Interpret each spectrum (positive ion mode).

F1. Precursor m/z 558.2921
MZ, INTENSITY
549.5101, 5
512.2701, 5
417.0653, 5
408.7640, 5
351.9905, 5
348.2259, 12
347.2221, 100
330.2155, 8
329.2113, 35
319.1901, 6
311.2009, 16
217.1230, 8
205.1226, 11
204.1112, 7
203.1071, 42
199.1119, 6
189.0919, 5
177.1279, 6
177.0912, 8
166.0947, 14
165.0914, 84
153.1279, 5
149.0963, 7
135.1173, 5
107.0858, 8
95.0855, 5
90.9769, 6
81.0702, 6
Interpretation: C27H44NO11+; most likely C27H40O11 as [M+NH4]+. No structure assigned. RT = 4.1 min.
Assigned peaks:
347.2221: C21H31O4+
329.2113: C21H29O3+
319.1901: C19H27O4+
217.1230: C14H17O2+
205.1226: C13H17O2+
203.1071: C13H15O2+
199.1119: C14H15O+
189.0919: C12H13O2+
177.1279: C12H17O+
177.0912: C11H13O2+
165.0914: C10H13O2+
153.1279: C10H17O+
149.0963: C10H13O+
135.1173: C10H15+
107.0858: C8H11+
95.0855: C7H11+
81.0702: C6H9+

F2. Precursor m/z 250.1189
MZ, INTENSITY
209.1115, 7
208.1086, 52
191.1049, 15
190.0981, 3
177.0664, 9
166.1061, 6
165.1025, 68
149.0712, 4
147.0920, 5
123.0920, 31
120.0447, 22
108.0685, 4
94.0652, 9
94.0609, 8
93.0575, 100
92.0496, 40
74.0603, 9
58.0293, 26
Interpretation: C12H16N3O3+; most likely C12H15N3O3 as [M+H]+. No structure assigned. RT = 2.7 min.
Chance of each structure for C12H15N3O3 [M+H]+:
2-(N-[acetyl(methyl)amino]anilino)-N-methyl-2-oxoacetamide, CNC(=O)C(=O)N(c1ccccc1)N(C)C(C)=O, p=0.31
other, p=0.69
Assigned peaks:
208.1086: C10H14N3O2+
191.1049: C10H13N3O+•
177.0664: C9H9N2O2+
165.1025: C9H13N2O+
149.0712: C8H9N2O+
147.0920: C9H11N2+
123.0920: C7H11N2+
120.0447: C7H6NO+
94.0652: C6H8N+
93.0575: C6H7N+•
92.0496: C6H6N+
74.0603: C3H8NO+
58.0293: C2H4NO+

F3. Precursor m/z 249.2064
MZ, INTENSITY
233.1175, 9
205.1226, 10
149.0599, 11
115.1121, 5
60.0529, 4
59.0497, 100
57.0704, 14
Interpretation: C13H29O4+; most likely C13H28O4 as [M+H]+. No structure assigned. Class: Organooxygen compounds. RT = 4.1 min.
Chance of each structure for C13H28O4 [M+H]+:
Tri(propylene glycol) butyl ether, CCCCOCC(C)OCC(C)OCC(C)O, p=0.08
2-[2-(2-butoxypropoxy)propoxy]propan-1-ol, CCCCOC(C)COC(C)COC(C)CO, p=0.04
3-[3-(3-butoxypropoxy)propoxy]propan-1-ol, CCCCOCCCOCCCOCCCO, p=0.04
other, p=0.84
Assigned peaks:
115.1121: C7H15O+
59.0497: C3H7O+
57.0704: C4H9+

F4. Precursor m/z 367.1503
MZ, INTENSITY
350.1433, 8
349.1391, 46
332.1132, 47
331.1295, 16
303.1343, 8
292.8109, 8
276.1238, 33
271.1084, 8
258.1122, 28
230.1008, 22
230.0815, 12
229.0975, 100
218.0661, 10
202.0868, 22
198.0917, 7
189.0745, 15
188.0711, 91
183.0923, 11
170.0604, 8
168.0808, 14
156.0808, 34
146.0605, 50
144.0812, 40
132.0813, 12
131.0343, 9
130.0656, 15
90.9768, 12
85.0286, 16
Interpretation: Tentative: 1-beta-D-Glucopyranosyl-L-tryptophan (C17H22N2O7, [M+H]+), NC(Cc1cn(C2OC(CO)C(O)C(O)C2O)c2ccccc12)C(=O)O, or a close isomer. Belongs to Nucleoside and nucleotide analogues. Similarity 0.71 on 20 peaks. RT = 0.9 min.
Assigned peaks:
332.1132: C17H18NO6+
303.1343: C16H19N2O4+
276.1238: C15H18NO4+
258.1122: C15H16NO3+
230.0815: C13H12NO3+
229.0975: C13H13N2O2+
218.0661: C8H12NO6+
202.0868: C12H12NO2+
198.0917: C13H12NO+
188.0711: C11H10NO2+
183.0923: C12H11N2+
170.0604: C11H8NO+
168.0808: C12H10N+
156.0808: C11H10N+
146.0605: C9H8NO+
144.0812: C10H10N+
132.0813: C9H10N+
130.0656: C9H8N+
85.0286: C4H5O2+

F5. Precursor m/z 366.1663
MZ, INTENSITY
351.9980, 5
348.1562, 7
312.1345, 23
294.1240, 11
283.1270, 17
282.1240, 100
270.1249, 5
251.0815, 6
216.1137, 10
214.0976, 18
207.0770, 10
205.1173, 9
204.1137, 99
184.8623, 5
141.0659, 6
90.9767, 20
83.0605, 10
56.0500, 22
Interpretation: Best ion formula, uncertain: C17H24N3O6+. RT = 2.1 min.
Assigned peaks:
348.1562: C17H22N3O5+
312.1345: C17H18N3O3+
294.1240: C17H16N3O2+
282.1240: C16H16N3O2+
270.1249: C15H16N3O2+
251.0815: C15H11N2O2+
216.1137: C12H14N3O+
214.0976: C12H12N3O+
207.0770: C10H11N2O3+
204.1137: C11H14N3O+
141.0659: C6H9N2O2+
83.0605: C4H7N2+
56.0500: C3H6N+

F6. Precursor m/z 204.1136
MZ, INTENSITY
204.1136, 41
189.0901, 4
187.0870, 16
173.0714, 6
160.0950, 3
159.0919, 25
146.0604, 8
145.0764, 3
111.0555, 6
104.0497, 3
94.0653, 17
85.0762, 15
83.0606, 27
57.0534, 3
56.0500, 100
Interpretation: C11H13N3O, seen as [M+H]+. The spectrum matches 4-Aminoantipyrine, Cc1c(N)c(=O)n(-c2ccccc2)n1C (MSI level 2). Compound class: Organoheterocyclic compounds / Azoles. RT = 0.8 min.
Assigned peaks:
204.1136: precursor
187.0870: C11H11N2O+
173.0714: C10H9N2O+
159.0919: C10H11N2+
146.0604: C9H8NO+
145.0764: C9H9N2+
111.0555: C5H7N2O+
104.0497: C7H6N+
94.0653: C6H8N+
85.0762: C4H9N2+
83.0606: C4H7N2+
56.0500: C3H6N+

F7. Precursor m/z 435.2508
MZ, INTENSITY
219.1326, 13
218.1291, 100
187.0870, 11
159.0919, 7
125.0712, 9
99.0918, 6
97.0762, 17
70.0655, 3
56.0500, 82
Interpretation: Ion formula C24H31N6O2+; adduct and structure open. Class: Azoles. RT = 0.9 min.
Assigned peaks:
218.1291: C12H16N3O+
187.0870: C11H11N2O+
159.0919: C10H11N2+
125.0712: C6H9N2O+
99.0918: C5H11N2+
97.0762: C5H9N2+
56.0500: C3H6N+

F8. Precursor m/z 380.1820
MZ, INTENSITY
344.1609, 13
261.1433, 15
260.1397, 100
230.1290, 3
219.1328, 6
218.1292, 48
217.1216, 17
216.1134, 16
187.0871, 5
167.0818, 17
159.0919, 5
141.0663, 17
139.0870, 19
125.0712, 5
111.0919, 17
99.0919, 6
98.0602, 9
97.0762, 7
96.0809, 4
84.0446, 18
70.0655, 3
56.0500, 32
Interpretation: C18H26N3O6+; most likely C18H25N3O6 as [M+H]+. No structure assigned. Class: Azoles. RT = 2.6 min.
Chance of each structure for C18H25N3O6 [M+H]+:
Cc1c(N(C)C2C(O)OC(CO)C(O)C2O)c(=O)n(-c2ccccc2)n1C (in silico), p=0.16
Cc1c(N(C)CC2(O)OC(CO)C(O)C2O)c(=O)n(-c2ccccc2)n1C, p=0.13
other, p=0.71
Assigned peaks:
344.1609: C18H22N3O4+
260.1397: C14H18N3O2+
218.1292: C12H16N3O+
217.1216: C12H15N3O+•
216.1134: C12H14N3O+
187.0871: C11H11N2O+
167.0818: C8H11N2O2+
159.0919: C10H11N2+
141.0663: C6H9N2O2+
139.0870: C7H11N2O+
125.0712: C6H9N2O+
111.0919: C6H11N2+
99.0919: C5H11N2+
98.0602: C5H8NO+
97.0762: C5H9N2+
96.0809: C6H10N+
84.0446: C4H6NO+
56.0500: C3H6N+

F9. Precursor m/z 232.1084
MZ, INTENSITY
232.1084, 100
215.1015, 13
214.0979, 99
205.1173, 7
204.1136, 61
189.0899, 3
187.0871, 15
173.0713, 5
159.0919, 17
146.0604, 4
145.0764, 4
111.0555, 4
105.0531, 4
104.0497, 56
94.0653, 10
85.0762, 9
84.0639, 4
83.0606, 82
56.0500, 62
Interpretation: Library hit: 4-Formylaminoantipyrine; C12H13N3O2; [M+H]+; Cc1c(NC=O)c(=O)n(-c2ccccc2)n1C. Compound class: Organoheterocyclic compounds / Azoles. RT = 2.0 min.
Assigned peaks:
232.1084: precursor
214.0979: C12H12N3O+
204.1136: C11H14N3O+
187.0871: C11H11N2O+
173.0713: C10H9N2O+
159.0919: C10H11N2+
146.0604: C9H8NO+
145.0764: C9H9N2+
111.0555: C5H7N2O+
104.0497: C7H6N+
94.0653: C6H8N+
85.0762: C4H9N2+
83.0606: C4H7N2+
56.0500: C3H6N+

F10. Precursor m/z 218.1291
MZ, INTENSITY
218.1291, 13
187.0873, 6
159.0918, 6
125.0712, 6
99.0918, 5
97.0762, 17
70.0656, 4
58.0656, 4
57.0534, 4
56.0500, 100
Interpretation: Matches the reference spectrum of Noramidopyrine. Formula C12H15N3O, ion [M+H]+, structure CNc1c(C)n(C)n(-c2ccccc2)c1=O. (Organoheterocyclic compounds > Azoles). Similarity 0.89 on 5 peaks. RT = 2.0 min.
Assigned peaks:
218.1291: precursor
159.0918: C10H11N2+
97.0762: C5H9N2+
70.0656: C4H8N+
58.0656: C3H8N+
56.0500: C3H6N+

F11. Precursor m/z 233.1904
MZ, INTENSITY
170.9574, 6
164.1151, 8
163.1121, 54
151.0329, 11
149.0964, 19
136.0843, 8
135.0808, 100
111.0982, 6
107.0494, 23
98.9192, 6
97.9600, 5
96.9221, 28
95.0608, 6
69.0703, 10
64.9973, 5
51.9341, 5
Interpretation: Ion formula C16H25O+; adduct and structure open. RT = 5.7 min.
Assigned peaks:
163.1121: C11H15O+
149.0964: C10H13O+
135.0808: C9H11O+
107.0494: C7H7O+
69.0703: C5H9+

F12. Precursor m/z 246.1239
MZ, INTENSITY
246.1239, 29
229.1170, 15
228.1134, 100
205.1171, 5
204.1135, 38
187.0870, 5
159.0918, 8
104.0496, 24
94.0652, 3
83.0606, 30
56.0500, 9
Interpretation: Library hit: 4-Acetamidoantipyrine; C13H15N3O2; [M+H]+; CC(=O)Nc1c(C)n(C)n(-c2ccccc2)c1=O. Compound class: Organoheterocyclic compounds > Azoles. RT = 2.1 min.
Assigned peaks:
246.1239: precursor
228.1134: C13H14N3O+
204.1135: C11H14N3O+
187.0870: C11H11N2O+ (*c1c(C)n(C)n(-c2ccccc2)c1=O)
159.0918: C10H11N2+
104.0496: C7H6N+
94.0652: C6H8N+
83.0606: C4H7N2+
56.0500: C3H6N+

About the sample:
Organism: Homo sapiens
Mass spectrometer: Q Exactive
Study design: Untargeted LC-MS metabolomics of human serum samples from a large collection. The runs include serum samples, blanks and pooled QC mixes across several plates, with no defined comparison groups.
Material: serum
Project: U19 T1000 Serum Untargeted Metabolomics
